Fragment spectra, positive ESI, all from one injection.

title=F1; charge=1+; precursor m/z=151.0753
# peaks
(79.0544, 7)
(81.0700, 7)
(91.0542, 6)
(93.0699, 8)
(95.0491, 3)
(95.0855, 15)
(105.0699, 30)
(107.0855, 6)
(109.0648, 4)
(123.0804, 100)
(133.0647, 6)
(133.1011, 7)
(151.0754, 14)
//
Ion formula C9H11O2+; adduct and structure open. It comes off at 246 s.
Fragment ions: m/z 79.0544 C6H7+ loss of C3H4O2; m/z 81.0700 C6H9+ loss of C3H2O2; m/z 91.0542 C7H7+ loss of C2H4O2; m/z 93.0699 C7H9+ loss of C2H2O2; m/z 95.0855 C7H11+ loss of C2O2; m/z 105.0699 C8H9+ loss of CH2O2; m/z 107.0855 C8H11+ loss of CO2; m/z 123.0804 C8H11O+ loss of CO; m/z 133.0647 C9H9O+ loss of H2O; m/z 151.0754 C9H11O2+ (precursor)

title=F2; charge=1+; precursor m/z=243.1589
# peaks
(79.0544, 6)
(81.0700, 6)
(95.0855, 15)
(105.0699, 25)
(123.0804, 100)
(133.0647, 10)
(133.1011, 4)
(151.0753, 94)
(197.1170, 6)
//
Likely formula C13H22O4 ([M+H]+, ion C13H23O4+). It comes off at 245 s.
Fragment ions: m/z 79.0544 C6H7+; m/z 81.0700 C6H9+; m/z 95.0855 C7H11+; m/z 105.0699 C8H9+; m/z 123.0804 C8H11O+; m/z 133.0647 C9H9O+; m/z 197.1170 C11H17O3+ loss of C2H6O

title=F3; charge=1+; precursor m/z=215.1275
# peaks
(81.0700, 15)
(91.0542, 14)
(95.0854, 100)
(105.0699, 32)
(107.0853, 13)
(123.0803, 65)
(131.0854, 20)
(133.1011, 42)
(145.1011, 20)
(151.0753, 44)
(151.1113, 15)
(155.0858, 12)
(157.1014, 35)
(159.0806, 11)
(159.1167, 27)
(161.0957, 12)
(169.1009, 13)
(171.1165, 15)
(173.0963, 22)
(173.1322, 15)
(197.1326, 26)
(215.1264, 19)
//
Likely formula C11H18O4 ([M+H]+, ion C11H19O4+). It comes off at 247 s.
Fragment ions: m/z 81.0700 C6H9+; m/z 91.0542 C7H7+; m/z 95.0854 C7H11+; m/z 105.0699 C8H9+; m/z 107.0853 C8H11+; m/z 123.0803 C8H11O+ loss of C3H8O3; m/z 131.0854 C10H11+ loss of CH8O4; m/z 133.1011 C10H13+ loss of CH6O4; m/z 151.0753 C9H11O2+ loss of C2H8O2; m/z 151.1113 C10H15O+ loss of CH2O2 + H2O; m/z 161.0957 C11H13O+ loss of 3 H2O; m/z 215.1264 C11H19O4+ (precursor)

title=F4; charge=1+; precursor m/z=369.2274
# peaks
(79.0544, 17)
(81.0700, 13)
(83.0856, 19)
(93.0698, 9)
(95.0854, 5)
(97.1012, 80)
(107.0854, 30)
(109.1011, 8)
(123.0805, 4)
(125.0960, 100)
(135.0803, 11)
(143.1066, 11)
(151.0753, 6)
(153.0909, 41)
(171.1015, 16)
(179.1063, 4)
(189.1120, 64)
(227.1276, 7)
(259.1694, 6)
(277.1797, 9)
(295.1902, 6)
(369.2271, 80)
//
Ion formula C20H33O6+; adduct and structure open. It comes off at 247 s.
Fragment ions: m/z 79.0544 C6H7+; m/z 81.0700 C6H9+; m/z 83.0856 C6H11+; m/z 93.0698 C7H9+; m/z 95.0854 C7H11+; m/z 97.1012 C7H13+; m/z 107.0854 C8H11+; m/z 109.1011 C8H13+; m/z 123.0805 C8H11O+; m/z 143.1066 C8H15O2+; m/z 151.0753 C9H11O2+; m/z 153.0909 C9H13O2+; m/z 171.1015 C9H15O3+; m/z 179.1063 C11H15O2+; m/z 189.1120 C9H17O4+; m/z 227.1276 C12H19O4+; m/z 259.1694 C17H23O2+; m/z 277.1797 C17H25O3+ loss of C3H8O3; m/z 295.1902 C17H27O4+ loss of C3H6O2; m/z 369.2271 C20H33O6+ (precursor)

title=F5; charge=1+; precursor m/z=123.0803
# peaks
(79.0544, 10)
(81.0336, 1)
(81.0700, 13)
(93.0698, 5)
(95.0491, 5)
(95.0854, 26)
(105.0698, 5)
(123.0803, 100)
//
Ion formula C8H11O+; adduct and structure open. It comes off at 229 s.
Fragment ions: m/z 79.0544 C6H7+ loss of C2H4O; m/z 81.0700 C6H9+ loss of C2H2O; m/z 93.0698 C7H9+ loss of CH2O; m/z 95.0491 C6H7O+ loss of C2H4; m/z 95.0854 C7H11+ loss of CO; m/z 105.0698 C8H9+ loss of H2O; m/z 123.0803 C8H11O+ (precursor)

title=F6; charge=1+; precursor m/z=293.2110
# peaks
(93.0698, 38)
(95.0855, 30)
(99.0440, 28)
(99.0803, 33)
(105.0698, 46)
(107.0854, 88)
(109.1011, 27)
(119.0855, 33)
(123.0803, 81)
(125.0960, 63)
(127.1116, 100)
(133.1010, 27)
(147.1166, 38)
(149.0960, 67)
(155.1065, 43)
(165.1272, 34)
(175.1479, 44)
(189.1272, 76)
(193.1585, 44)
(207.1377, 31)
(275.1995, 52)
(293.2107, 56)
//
Ion formula C18H29O3+; adduct and structure open. It comes off at 227 s.
Fragment ions: m/z 93.0698 C7H9+; m/z 95.0855 C7H11+; m/z 99.0440 C5H7O2+; m/z 99.0803 C6H11O+; m/z 105.0698 C8H9+; m/z 107.0854 C8H11+; m/z 109.1011 C8H13+; m/z 119.0855 C9H11+; m/z 123.0803 C8H11O+; m/z 127.1116 C8H15O+; m/z 133.1010 C10H13+; m/z 147.1166 C11H15+; m/z 149.0960 C10H13O+; m/z 155.1065 C9H15O2+; m/z 165.1272 C11H17O+; m/z 175.1479 C13H19+; m/z 189.1272 C13H17O+; m/z 193.1585 C13H21O+; m/z 207.1377 C13H19O2+ loss of C5H10O; m/z 275.1995 C18H27O2+ loss of H2O; m/z 293.2107 C18H29O3+ (precursor)

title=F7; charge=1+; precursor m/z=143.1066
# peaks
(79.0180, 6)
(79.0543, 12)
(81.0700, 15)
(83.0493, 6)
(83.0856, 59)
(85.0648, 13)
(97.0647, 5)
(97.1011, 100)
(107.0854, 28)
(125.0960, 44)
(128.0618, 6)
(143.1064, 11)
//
Ion formula C8H15O2+; adduct and structure open. It comes off at 238 s.
Fragment ions: m/z 79.0543 C6H7+ loss of C2H8O2; m/z 81.0700 C6H9+ loss of C2H6O2; m/z 83.0493 C5H7O+ loss of C3H8O; m/z 83.0856 C6H11+ loss of C2H4O2; m/z 85.0648 C5H9O+ loss of C3H6O; m/z 97.0647 C6H9O+ loss of C2H6O; m/z 97.1011 C7H13+ loss of CH2O2; m/z 107.0854 C8H11+ loss of 2 H2O; m/z 143.1064 C8H15O2+ (precursor)

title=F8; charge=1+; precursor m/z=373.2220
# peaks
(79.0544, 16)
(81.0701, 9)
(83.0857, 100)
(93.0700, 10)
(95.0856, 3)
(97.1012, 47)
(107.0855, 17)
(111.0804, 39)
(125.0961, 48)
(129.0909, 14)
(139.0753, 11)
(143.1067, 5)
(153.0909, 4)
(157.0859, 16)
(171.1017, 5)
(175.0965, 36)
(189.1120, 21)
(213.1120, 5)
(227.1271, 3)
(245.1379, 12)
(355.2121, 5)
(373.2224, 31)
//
Ion formula probably C19H33O7+. It comes off at 234 s.
Fragment ions: m/z 79.0544 C6H7+; m/z 81.0701 C6H9+; m/z 83.0857 C6H11+; m/z 93.0700 C7H9+; m/z 97.1012 C7H13+; m/z 107.0855 C8H11+; m/z 111.0804 C7H11O+; m/z 129.0909 C7H13O2+; m/z 139.0753 C8H11O2+; m/z 143.1067 C8H15O2+; m/z 157.0859 C8H13O3+; m/z 171.1017 C9H15O3+; m/z 175.0965 C8H15O4+; m/z 189.1120 C9H17O4+; m/z 213.1120 C11H17O4+; m/z 245.1379 C12H21O5+; m/z 355.2121 C19H31O6+ loss of H2O; m/z 373.2224 C19H33O7+ (precursor)

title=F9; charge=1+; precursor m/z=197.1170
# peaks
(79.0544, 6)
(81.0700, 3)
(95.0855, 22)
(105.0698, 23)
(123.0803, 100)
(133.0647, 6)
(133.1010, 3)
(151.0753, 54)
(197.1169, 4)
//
Ion formula C11H17O3+; adduct and structure open. It comes off at 245 s.
Fragment ions: m/z 79.0544 C6H7+; m/z 95.0855 C7H11+; m/z 105.0698 C8H9+ loss of C3H8O3; m/z 123.0803 C8H11O+ loss of C3H6O2; m/z 133.0647 C9H9O+ loss of C2H8O2; m/z 151.0753 C9H11O2+ loss of C2H6O; m/z 197.1169 C11H17O3+ (precursor)

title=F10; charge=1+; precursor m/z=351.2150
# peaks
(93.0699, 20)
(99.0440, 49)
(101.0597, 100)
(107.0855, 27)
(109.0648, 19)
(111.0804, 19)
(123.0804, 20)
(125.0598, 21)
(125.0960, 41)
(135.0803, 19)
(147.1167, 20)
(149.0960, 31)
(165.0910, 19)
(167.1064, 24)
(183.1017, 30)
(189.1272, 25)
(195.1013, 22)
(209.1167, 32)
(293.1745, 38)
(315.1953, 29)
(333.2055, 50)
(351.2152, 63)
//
Ion formula C20H31O5+; adduct and structure open. It comes off at 241 s.
Fragment ions: m/z 93.0699 C7H9+; m/z 99.0440 C5H7O2+; m/z 101.0597 C5H9O2+; m/z 107.0855 C8H11+; m/z 109.0648 C7H9O+; m/z 111.0804 C7H11O+; m/z 123.0804 C8H11O+; m/z 125.0598 C7H9O2+; m/z 147.1167 C11H15+; m/z 149.0960 C10H13O+; m/z 165.0910 C10H13O2+; m/z 167.1064 C10H15O2+; m/z 183.1017 C10H15O3+; m/z 189.1272 C13H17O+; m/z 195.1013 C11H15O3+; m/z 209.1167 C12H17O3+; m/z 293.1745 C17H25O4+ loss of C3H6O; m/z 315.1953 C20H27O3+ loss of 2 H2O; m/z 333.2055 C20H29O4+ loss of H2O; m/z 351.2152 C20H31O5+ (precursor)

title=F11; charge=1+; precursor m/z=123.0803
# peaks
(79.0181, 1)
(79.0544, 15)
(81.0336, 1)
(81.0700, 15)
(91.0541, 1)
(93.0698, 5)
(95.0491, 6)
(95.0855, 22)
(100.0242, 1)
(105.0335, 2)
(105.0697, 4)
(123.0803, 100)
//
Ion formula C8H11O+; adduct and structure open. It comes off at 246 s.
Fragment ions: m/z 79.0544 C6H7+ loss of C2H4O; m/z 81.0336 C5H5O+ loss of C3H6; m/z 81.0700 C6H9+ loss of C2H2O; m/z 93.0698 C7H9+ loss of CH2O; m/z 95.0491 C6H7O+ loss of C2H4; m/z 95.0855 C7H11+ loss of CO; m/z 105.0697 C8H9+ loss of H2O; m/z 123.0803 C8H11O+ (precursor)

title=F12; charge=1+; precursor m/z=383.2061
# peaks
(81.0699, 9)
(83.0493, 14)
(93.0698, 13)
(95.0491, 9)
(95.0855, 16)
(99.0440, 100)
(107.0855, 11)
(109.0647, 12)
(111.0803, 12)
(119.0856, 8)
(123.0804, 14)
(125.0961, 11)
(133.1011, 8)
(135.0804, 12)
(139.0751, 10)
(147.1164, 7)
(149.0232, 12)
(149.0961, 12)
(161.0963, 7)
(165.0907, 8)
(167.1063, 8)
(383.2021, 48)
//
Ion formula C20H31O7+; adduct and structure open. This ion alone may not settle the call. It comes off at 231 s.
Fragment ions: m/z 81.0699 C6H9+; m/z 83.0493 C5H7O+; m/z 93.0698 C7H9+; m/z 95.0491 C6H7O+; m/z 95.0855 C7H11+; m/z 99.0440 C5H7O2+; m/z 107.0855 C8H11+; m/z 109.0647 C7H9O+; m/z 111.0803 C7H11O+; m/z 119.0856 C9H11+; m/z 123.0804 C8H11O+; m/z 133.1011 C10H13+; m/z 139.0751 C8H11O2+; m/z 147.1164 C11H15+; m/z 149.0232 C8H5O3+; m/z 149.0961 C10H13O+; m/z 161.0963 C11H13O+; m/z 165.0907 C10H13O2+; m/z 167.1063 C10H15O2+; m/z 383.2021 C20H31O7+ (precursor)

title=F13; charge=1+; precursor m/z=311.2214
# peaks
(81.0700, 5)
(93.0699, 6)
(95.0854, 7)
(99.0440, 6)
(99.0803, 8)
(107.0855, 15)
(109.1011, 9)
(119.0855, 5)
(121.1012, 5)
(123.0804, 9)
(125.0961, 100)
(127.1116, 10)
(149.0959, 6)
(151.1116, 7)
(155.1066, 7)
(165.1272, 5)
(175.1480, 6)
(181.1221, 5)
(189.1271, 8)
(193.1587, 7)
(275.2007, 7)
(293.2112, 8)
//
Ion formula C18H31O4+; adduct and structure open. It comes off at 229 s.
Fragment ions: m/z 81.0700 C6H9+; m/z 93.0699 C7H9+; m/z 95.0854 C7H11+; m/z 99.0440 C5H7O2+; m/z 99.0803 C6H11O+; m/z 107.0855 C8H11+; m/z 109.1011 C8H13+; m/z 119.0855 C9H11+; m/z 121.1012 C9H13+; m/z 123.0804 C8H11O+; m/z 127.1116 C8H15O+; m/z 149.0959 C10H13O+; m/z 151.1116 C10H15O+; m/z 155.1066 C9H15O2+; m/z 165.1272 C11H17O+; m/z 175.1480 C13H19+; m/z 181.1221 C11H17O2+; m/z 193.1587 C13H21O+; m/z 275.2007 C18H27O2+ loss of 2 H2O; m/z 293.2112 C18H29O3+ loss of H2O

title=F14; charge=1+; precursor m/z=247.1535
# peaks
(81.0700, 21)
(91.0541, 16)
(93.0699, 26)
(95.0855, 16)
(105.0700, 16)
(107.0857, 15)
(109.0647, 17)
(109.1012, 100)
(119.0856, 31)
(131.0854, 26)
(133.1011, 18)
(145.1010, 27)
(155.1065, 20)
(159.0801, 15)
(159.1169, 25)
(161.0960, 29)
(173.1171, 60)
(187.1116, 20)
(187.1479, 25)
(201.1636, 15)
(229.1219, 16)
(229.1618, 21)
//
Likely formula C12H22O5 ([M+H]+, ion C12H23O5+). It comes off at 238 s.
Fragment ions: m/z 81.0700 C6H9+; m/z 91.0541 C7H7+; m/z 93.0699 C7H9+; m/z 95.0855 C7H11+; m/z 105.0700 C8H9+; m/z 107.0857 C8H11+; m/z 109.0647 C7H9O+; m/z 109.1012 C8H13+; m/z 119.0856 C9H11+; m/z 131.0854 C10H11+; m/z 133.1011 C10H13+; m/z 145.1010 C11H13+; m/z 155.1065 C9H15O2+ loss of C3H8O3; m/z 159.0801 C11H11O+ loss of CH12O4; m/z 161.0960 C11H13O+ loss of CH10O4; m/z 173.1171 C9H17O3+ loss of C3H6O2

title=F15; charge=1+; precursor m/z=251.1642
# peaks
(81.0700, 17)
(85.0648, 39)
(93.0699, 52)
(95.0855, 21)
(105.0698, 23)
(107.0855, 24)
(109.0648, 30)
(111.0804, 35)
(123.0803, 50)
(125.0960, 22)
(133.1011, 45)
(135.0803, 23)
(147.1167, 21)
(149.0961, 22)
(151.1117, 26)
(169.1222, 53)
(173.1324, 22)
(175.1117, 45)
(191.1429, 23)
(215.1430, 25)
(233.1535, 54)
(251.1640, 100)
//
Likely formula C15H22O3 ([M+H]+, ion C15H23O3+). It comes off at 240 s.
Fragment ions: m/z 81.0700 C6H9+; m/z 85.0648 C5H9O+; m/z 93.0699 C7H9+; m/z 95.0855 C7H11+; m/z 105.0698 C8H9+; m/z 107.0855 C8H11+; m/z 109.0648 C7H9O+; m/z 111.0804 C7H11O+; m/z 123.0803 C8H11O+; m/z 133.1011 C10H13+; m/z 147.1167 C11H15+; m/z 149.0961 C10H13O+; m/z 151.1117 C10H15O+; m/z 169.1222 C10H17O2+ loss of C5H6O; m/z 173.1324 C13H17+ loss of C2H6O3; m/z 175.1117 C12H15O+ loss of C3H8O2; m/z 191.1429 C13H19O+ loss of C2H4O2; m/z 215.1430 C15H19O+ loss of 2 H2O; m/z 233.1535 C15H21O2+ loss of H2O; m/z 251.1640 C15H23O3+ (precursor)

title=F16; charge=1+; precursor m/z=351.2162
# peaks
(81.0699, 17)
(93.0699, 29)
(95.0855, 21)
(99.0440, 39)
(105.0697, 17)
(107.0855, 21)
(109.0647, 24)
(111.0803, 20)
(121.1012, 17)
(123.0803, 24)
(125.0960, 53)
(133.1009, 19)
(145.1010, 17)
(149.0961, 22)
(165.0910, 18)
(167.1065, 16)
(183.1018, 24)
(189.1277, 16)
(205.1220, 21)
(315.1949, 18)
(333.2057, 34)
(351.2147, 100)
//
Ion formula C20H31O5+; adduct and structure open. It comes off at 247 s.
Fragment ions: m/z 81.0699 C6H9+; m/z 93.0699 C7H9+; m/z 95.0855 C7H11+; m/z 99.0440 C5H7O2+; m/z 105.0697 C8H9+; m/z 107.0855 C8H11+; m/z 109.0647 C7H9O+; m/z 111.0803 C7H11O+; m/z 121.1012 C9H13+; m/z 123.0803 C8H11O+; m/z 133.1009 C10H13+; m/z 145.1010 C11H13+; m/z 149.0961 C10H13O+; m/z 165.0910 C10H13O2+; m/z 167.1065 C10H15O2+; m/z 183.1018 C10H15O3+; m/z 189.1277 C13H17O+; m/z 205.1220 C13H17O2+; m/z 315.1949 C20H27O3+ loss of 2 H2O; m/z 333.2057 C20H29O4+ loss of H2O; m/z 351.2147 C20H31O5+ (precursor)

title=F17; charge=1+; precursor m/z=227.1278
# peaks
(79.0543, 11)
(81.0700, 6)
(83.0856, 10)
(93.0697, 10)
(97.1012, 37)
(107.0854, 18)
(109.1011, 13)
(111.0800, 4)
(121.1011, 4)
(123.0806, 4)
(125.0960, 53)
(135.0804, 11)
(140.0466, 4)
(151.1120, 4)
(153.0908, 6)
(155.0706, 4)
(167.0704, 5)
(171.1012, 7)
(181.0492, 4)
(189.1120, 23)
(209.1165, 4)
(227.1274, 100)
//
Ion formula C12H19O4+; adduct and structure open. It comes off at 233 s.
Fragment ions: m/z 79.0543 C6H7+; m/z 81.0700 C6H9+; m/z 83.0856 C6H11+; m/z 93.0697 C7H9+; m/z 97.1012 C7H13+; m/z 107.0854 C8H11+; m/z 109.1011 C8H13+; m/z 111.0800 C7H11O+; m/z 121.1011 C9H13+; m/z 123.0806 C8H11O+; m/z 151.1120 C10H15O+ loss of C2H4O3; m/z 153.0908 C9H13O2+ loss of C3H6O2; m/z 155.0706 C8H11O3+ loss of C4H8O; m/z 167.0704 C9H11O3+ loss of C3H8O; m/z 171.1012 C9H15O3+ loss of C3H4O; m/z 189.1120 C9H17O4+ loss of C3H2; m/z 209.1165 C12H17O3+ loss of H2O; m/z 227.1274 C12H19O4+ (precursor)

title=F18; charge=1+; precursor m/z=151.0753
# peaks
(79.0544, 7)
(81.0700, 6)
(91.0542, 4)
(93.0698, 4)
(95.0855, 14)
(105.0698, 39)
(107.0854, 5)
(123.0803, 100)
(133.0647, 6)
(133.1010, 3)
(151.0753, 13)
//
Ion formula C9H11O2+; adduct and structure open. It comes off at 228 s.
Fragment ions: m/z 79.0544 C6H7+ loss of C3H4O2; m/z 81.0700 C6H9+ loss of C3H2O2; m/z 93.0698 C7H9+ loss of C2H2O2; m/z 95.0855 C7H11+ loss of C2O2; m/z 105.0698 C8H9+ loss of CH2O2; m/z 107.0854 C8H11+ loss of CO2; m/z 123.0803 C8H11O+ loss of CO; m/z 133.0647 C9H9O+ loss of H2O; m/z 151.0753 C9H11O2+ (precursor)

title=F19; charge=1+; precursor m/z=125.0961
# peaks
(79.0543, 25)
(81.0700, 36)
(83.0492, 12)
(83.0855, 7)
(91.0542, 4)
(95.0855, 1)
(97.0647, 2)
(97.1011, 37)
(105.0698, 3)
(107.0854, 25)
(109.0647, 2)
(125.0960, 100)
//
Ion formula C8H13O+; adduct and structure open. It comes off at 238 s.
Fragment ions: m/z 79.0543 C6H7+ loss of C2H6O; m/z 81.0700 C6H9+ loss of C2H4O; m/z 83.0492 C5H7O+ loss of C3H6; m/z 83.0855 C6H11+ loss of C2H2O; m/z 91.0542 C7H7+ loss of CH6O; m/z 95.0855 C7H11+ loss of CH2O; m/z 97.0647 C6H9O+ loss of C2H4; m/z 97.1011 C7H13+ loss of CO; m/z 107.0854 C8H11+ loss of H2O; m/z 109.0647 C7H9O+ loss of CH4

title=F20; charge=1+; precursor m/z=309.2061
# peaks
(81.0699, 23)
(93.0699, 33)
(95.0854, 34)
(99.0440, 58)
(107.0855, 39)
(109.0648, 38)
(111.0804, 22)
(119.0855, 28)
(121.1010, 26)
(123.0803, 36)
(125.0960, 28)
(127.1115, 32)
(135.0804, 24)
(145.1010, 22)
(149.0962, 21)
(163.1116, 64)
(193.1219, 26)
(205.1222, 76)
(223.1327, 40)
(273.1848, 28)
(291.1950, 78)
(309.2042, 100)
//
Ion formula C18H29O4+; adduct and structure open. It comes off at 238 s.
Fragment ions: m/z 81.0699 C6H9+; m/z 93.0699 C7H9+; m/z 95.0854 C7H11+; m/z 99.0440 C5H7O2+; m/z 107.0855 C8H11+; m/z 109.0648 C7H9O+; m/z 111.0804 C7H11O+; m/z 119.0855 C9H11+; m/z 121.1010 C9H13+; m/z 123.0803 C8H11O+; m/z 127.1115 C8H15O+; m/z 145.1010 C11H13+; m/z 149.0962 C10H13O+; m/z 163.1116 C11H15O+; m/z 193.1219 C12H17O2+; m/z 205.1222 C13H17O2+; m/z 223.1327 C13H19O3+ loss of C5H10O; m/z 273.1848 C18H25O2+ loss of 2 H2O; m/z 291.1950 C18H27O3+ loss of H2O; m/z 309.2042 C18H29O4+ (precursor)

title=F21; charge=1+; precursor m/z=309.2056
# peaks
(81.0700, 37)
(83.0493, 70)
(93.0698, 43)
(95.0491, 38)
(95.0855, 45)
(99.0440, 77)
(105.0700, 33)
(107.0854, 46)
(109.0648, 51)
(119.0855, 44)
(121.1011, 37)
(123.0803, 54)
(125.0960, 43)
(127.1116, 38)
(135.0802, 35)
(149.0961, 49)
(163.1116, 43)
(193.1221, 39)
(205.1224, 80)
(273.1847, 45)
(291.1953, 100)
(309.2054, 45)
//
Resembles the [M+H-H2O]+ spectrum of FA 18:3;O2 (m/z 293.2111); the precursor differs by +O. 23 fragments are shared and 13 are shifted. Ion formula C18H29O4+. Treat the relationship as a lead only. It comes off at 232 s.
Fragment ions: m/z 81.0700 C6H9+; m/z 83.0493 C5H7O+; m/z 93.0698 C7H9+; m/z 95.0491 C6H7O+; m/z 95.0855 C7H11+; m/z 99.0440 C5H7O2+; m/z 105.0700 C8H9+; m/z 107.0854 C8H11+; m/z 109.0648 C7H9O+; m/z 119.0855 C9H11+; m/z 121.1011 C9H13+; m/z 123.0803 C8H11O+; m/z 149.0961 C10H13O+; m/z 163.1116 C11H15O+; m/z 193.1221 C12H17O2+; m/z 205.1224 C13H17O2+; m/z 291.1953 C18H27O3+ loss of H2O; m/z 309.2054 C18H29O4+ (precursor)

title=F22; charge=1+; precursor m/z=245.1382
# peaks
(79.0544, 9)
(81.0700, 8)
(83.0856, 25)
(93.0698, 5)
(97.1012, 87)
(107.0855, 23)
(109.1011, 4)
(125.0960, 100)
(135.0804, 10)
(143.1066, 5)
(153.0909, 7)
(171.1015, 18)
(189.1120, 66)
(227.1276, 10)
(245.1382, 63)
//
Level 3: related to the [M+H]+ ion of Diethyl 2-methyl-3-oxosuccinate, CCOC(=O)C(=O)C(C)C(=O)OCC, with +C3H6 (+42.0470 Da). 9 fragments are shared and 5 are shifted. Likely C12H20O5, observed as [M+H]+. The scaffold is a hypothesis. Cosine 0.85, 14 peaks. It comes off at 240 s.
Fragment ions: m/z 79.0544 C6H7+; m/z 81.0700 C6H9+; m/z 83.0856 C6H11+; m/z 93.0698 C7H9+; m/z 97.1012 C7H13+; m/z 107.0855 C8H11+; m/z 109.1011 C8H13+; m/z 153.0909 C9H13O2+ loss of C3H8O3; m/z 171.1015 C9H15O3+ loss of C3H6O2; m/z 189.1120 C9H17O4+ loss of C3H4O; m/z 245.1382 C12H21O5+ (precursor)

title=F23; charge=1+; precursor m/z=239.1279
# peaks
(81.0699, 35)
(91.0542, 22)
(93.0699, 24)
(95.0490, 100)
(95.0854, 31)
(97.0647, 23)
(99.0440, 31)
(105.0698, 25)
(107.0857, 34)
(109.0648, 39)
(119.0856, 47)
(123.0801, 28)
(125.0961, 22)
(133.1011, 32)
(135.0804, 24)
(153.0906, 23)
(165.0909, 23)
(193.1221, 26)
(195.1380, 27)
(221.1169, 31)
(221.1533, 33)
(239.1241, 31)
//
Likely formula C13H18O4 ([M+H]+, ion C13H19O4+). It comes off at 243 s.
Fragment ions: m/z 81.0699 C6H9+; m/z 91.0542 C7H7+; m/z 93.0699 C7H9+; m/z 95.0490 C6H7O+; m/z 95.0854 C7H11+; m/z 97.0647 C6H9O+; m/z 99.0440 C5H7O2+; m/z 105.0698 C8H9+; m/z 107.0857 C8H11+; m/z 109.0648 C7H9O+; m/z 119.0856 C9H11+; m/z 123.0801 C8H11O+; m/z 133.1011 C10H13+; m/z 153.0906 C9H13O2+ loss of C4H6O2; m/z 165.0909 C10H13O2+ loss of C3H6O2; m/z 193.1221 C12H17O2+ loss of CH2O2; m/z 195.1380 C12H19O2+ loss of CO2; m/z 221.1169 C13H17O3+ loss of H2O

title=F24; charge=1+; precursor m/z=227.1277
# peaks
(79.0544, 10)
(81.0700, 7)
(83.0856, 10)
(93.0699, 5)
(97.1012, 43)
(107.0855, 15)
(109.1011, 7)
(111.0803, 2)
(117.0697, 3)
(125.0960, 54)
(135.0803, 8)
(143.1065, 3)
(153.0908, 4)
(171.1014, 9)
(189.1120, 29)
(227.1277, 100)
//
Ion formula C12H19O4+; adduct and structure open. It comes off at 240 s.
Fragment ions: m/z 79.0544 C6H7+; m/z 81.0700 C6H9+; m/z 83.0856 C6H11+; m/z 93.0699 C7H9+; m/z 97.1012 C7H13+; m/z 107.0855 C8H11+; m/z 109.1011 C8H13+; m/z 117.0697 C9H9+; m/z 143.1065 C8H15O2+ loss of C4H4O2; m/z 153.0908 C9H13O2+ loss of C3H6O2; m/z 171.1014 C9H15O3+ loss of C3H4O; m/z 189.1120 C9H17O4+ loss of C3H2; m/z 227.1277 C12H19O4+ (precursor)

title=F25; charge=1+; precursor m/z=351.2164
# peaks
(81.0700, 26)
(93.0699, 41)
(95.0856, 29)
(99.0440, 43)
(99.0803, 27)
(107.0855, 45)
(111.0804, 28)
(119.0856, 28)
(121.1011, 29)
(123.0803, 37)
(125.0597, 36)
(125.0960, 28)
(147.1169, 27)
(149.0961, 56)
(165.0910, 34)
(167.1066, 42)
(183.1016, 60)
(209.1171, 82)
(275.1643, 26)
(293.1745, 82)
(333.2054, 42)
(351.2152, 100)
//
Ion formula C20H31O5+; adduct and structure open. It comes off at 235 s.
Fragment ions: m/z 81.0700 C6H9+; m/z 93.0699 C7H9+; m/z 95.0856 C7H11+; m/z 99.0440 C5H7O2+; m/z 99.0803 C6H11O+; m/z 107.0855 C8H11+; m/z 111.0804 C7H11O+; m/z 119.0856 C9H11+; m/z 121.1011 C9H13+; m/z 123.0803 C8H11O+; m/z 125.0597 C7H9O2+; m/z 147.1169 C11H15+; m/z 149.0961 C10H13O+; m/z 165.0910 C10H13O2+; m/z 167.1066 C10H15O2+; m/z 183.1016 C10H15O3+; m/z 209.1171 C12H17O3+; m/z 275.1643 C17H23O3+ loss of C3H8O2; m/z 293.1745 C17H25O4+ loss of C3H6O; m/z 333.2054 C20H29O4+ loss of H2O; m/z 351.2152 C20H31O5+ (precursor)

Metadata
Source given for the study: Homo sapiens
Mass spectrometer: Q Exactive
Run details: extract: ethanol; setting: house; material: surface swab
Data set: Homechem LCMS data
Tags: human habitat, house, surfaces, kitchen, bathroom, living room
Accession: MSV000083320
